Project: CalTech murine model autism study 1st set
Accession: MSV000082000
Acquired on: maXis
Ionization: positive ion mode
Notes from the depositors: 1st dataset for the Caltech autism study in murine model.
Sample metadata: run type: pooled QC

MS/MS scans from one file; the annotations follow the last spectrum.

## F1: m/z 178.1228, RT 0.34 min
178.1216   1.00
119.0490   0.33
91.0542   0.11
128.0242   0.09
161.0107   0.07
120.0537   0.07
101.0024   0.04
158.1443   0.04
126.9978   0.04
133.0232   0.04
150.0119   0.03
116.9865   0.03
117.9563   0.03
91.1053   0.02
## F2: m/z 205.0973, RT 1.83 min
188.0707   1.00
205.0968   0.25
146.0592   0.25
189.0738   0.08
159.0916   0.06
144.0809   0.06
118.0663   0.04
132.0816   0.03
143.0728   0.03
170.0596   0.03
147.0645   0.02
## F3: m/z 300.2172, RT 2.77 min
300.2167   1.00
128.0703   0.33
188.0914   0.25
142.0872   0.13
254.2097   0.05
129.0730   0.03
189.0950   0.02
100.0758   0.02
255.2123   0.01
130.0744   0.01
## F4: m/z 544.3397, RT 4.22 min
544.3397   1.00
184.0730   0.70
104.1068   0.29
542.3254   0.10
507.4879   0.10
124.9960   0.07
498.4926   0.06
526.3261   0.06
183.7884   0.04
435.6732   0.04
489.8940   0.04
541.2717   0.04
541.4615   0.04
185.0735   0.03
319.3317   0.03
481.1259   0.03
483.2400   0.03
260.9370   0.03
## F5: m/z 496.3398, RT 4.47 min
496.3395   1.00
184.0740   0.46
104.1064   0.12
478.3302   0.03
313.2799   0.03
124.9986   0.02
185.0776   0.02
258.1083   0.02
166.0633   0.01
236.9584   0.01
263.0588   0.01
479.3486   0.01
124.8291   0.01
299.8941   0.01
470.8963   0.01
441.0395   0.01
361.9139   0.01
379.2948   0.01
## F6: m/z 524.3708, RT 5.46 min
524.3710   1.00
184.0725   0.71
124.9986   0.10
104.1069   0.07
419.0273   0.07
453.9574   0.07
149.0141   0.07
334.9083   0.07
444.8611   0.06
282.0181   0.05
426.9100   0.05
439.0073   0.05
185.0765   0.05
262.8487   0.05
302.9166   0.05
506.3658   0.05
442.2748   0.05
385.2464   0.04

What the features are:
F1 (178.1228): Composition C11H16NO+; not identified further.
Peak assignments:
  178.1216: C11H16NO+ (precursor)
  119.0490: C8H7O+ loss of C3H9N
  91.0542: C7H7+ loss of C4H9NO
F2 (205.0973): Neutral formula C11H12N2O2 ([M+H]+); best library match Tryptophan, SMILES NC(Cc1c[nH]c2ccccc12)C(=O)O. Alternative with the same formula: O=C(O)CNCc1c[nH]c2ccccc12.
Peak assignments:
  205.0968: C11H13N2O2+ (precursor)
  188.0707: C11H10NO2+ loss of NH3
  170.0596: C11H8NO+ loss of H2O + NH3
  159.0916: C10H11N2+ loss of CH2O2
  146.0592: C9H8NO+ loss of C2H5NO
  144.0809: C10H10N+ loss of CH3NO2
F3 (300.2172): Ion C16H30NO4+, likely [M+H]+ of C16H29NO4; structure open.
Peak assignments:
  300.2167: C16H30NO4+ (precursor)
  254.2097: C15H28NO2+ loss of CH2O2
  188.0914: C8H14NO4+ loss of C8H16
  128.0703: C6H10NO2+ loss of C10H20O2
  100.0758: C5H10NO+
Structure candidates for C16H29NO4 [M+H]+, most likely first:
  4-(2-ethylhexoxy)-4-oxo-2-pyrrolidin-1-ylbutanoic acid, CCCCC(CC)COC(=O)CC(C(=O)O)N1CCCC1 0.22
  CCCCC(CC)COC(=O)CCN1CCCC1C(=O)O (in silico) 0.08
  other 0.70
F4 (544.3397): Lipid: LPC 20:4 (C28H50NO7P, [M+H]+).
Peak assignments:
  544.3397: C28H51NO7P+ (precursor)
  526.3261: C28H49NO6P+ loss of H2O
  184.0730: C5H15NO4P+
  104.1068: C5H14NO+
F5 (496.3398): Level 3: LPC 16:0 | C24H50NO7P | [M+H]+. The spectrum gives chain length, not branching or attachment site.
Peak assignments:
  496.3395: C24H51NO7P+ (precursor)
  478.3302: C24H49NO6P+ loss of H2O
  124.9986: C2H6O4P+
  104.1064: C5H14NO+
F6 (524.3708): Lipid: LPC 18:0 (C26H54NO7P, [M+H]+).
Peak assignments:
  524.3710: C26H55NO7P+ (precursor)
  184.0725: C5H15NO4P+
  124.9986: C2H6O4P+
  104.1069: C5H14NO+
